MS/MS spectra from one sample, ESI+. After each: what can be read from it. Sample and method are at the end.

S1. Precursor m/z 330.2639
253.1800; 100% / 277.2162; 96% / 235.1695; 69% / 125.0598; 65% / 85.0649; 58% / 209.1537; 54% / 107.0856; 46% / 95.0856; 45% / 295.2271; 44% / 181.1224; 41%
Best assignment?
The ion is C18H36NO4+. Retention time: 497 s.
Peak assignments: 295.2271 C18H31O3+ (H2O + NH3 lost); 277.2162 C18H29O2+ (2 H2O + NH3 lost); 253.1800 C15H25O3+ (C3H11NO lost); 235.1695 C15H23O2+ (C3H13NO2 lost); 181.1224 C11H17O2+; 125.0598 C7H9O2+; 107.0856 C8H11+; 95.0856 C7H11+; 85.0649 C5H9O+

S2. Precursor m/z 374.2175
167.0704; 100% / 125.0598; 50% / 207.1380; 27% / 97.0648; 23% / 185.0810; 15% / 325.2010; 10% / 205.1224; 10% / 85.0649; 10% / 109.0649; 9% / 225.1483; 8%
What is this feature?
Ion C18H32NO7+, likely [M+NH4]+ of C18H28O7; structure open. Retention time: 498 s.
Peak assignments: 225.1483 C13H21O3+; 207.1380 C13H19O2+; 205.1224 C13H17O2+; 185.0810 C9H13O4+; 167.0704 C9H11O3+; 125.0598 C7H9O2+; 109.0649 C7H9O+; 97.0648 C6H9O+; 85.0649 C5H9O+

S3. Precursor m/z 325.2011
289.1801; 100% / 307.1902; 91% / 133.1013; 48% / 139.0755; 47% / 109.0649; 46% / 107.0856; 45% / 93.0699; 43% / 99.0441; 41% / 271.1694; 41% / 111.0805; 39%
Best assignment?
The ion is C18H29O5+. Retention time: 499 s.
Peak assignments: 307.1902 C18H27O4+ (H2O lost); 289.1801 C18H25O3+ (2 H2O lost); 271.1694 C18H23O2+ (3 H2O lost); 139.0755 C8H11O2+; 111.0805 C7H11O+; 109.0649 C7H9O+; 107.0856 C8H11+; 99.0441 C5H7O2+; 93.0699 C7H9+

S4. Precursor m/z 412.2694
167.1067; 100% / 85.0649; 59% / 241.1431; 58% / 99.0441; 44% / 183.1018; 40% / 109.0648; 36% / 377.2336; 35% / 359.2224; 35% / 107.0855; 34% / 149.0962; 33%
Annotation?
Ion C22H38NO6+, likely [M+NH4]+ of C22H34O6; structure open. Retention time: 499 s.
Peak assignments: 377.2336 C22H33O5+ (H2O + NH3 lost); 359.2224 C22H31O4+ (2 H2O + NH3 lost); 241.1431 C13H21O4+; 183.1018 C10H15O3+; 167.1067 C10H15O2+; 109.0648 C7H9O+; 107.0855 C8H11+; 99.0441 C5H7O2+; 85.0649 C5H9O+

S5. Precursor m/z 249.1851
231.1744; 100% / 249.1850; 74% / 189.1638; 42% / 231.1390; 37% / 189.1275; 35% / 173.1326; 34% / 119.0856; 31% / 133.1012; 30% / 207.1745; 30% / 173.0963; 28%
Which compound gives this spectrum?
The ion is C16H25O2+. Retention time: 501 s.
Peak assignments: 249.1850 precursor; 231.1744 C16H23O+ (H2O lost); 207.1745 C14H23O+ (C2H2O lost); 189.1638 C14H21+ (C2H4O2 lost); 189.1275 C13H17O+ (C3H8O lost); 173.1326 C13H17+ (C3H8O2 lost); 119.0856 C9H11+

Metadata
Source given for the study: environmental samples
Instrument: Q Exactive
Preparation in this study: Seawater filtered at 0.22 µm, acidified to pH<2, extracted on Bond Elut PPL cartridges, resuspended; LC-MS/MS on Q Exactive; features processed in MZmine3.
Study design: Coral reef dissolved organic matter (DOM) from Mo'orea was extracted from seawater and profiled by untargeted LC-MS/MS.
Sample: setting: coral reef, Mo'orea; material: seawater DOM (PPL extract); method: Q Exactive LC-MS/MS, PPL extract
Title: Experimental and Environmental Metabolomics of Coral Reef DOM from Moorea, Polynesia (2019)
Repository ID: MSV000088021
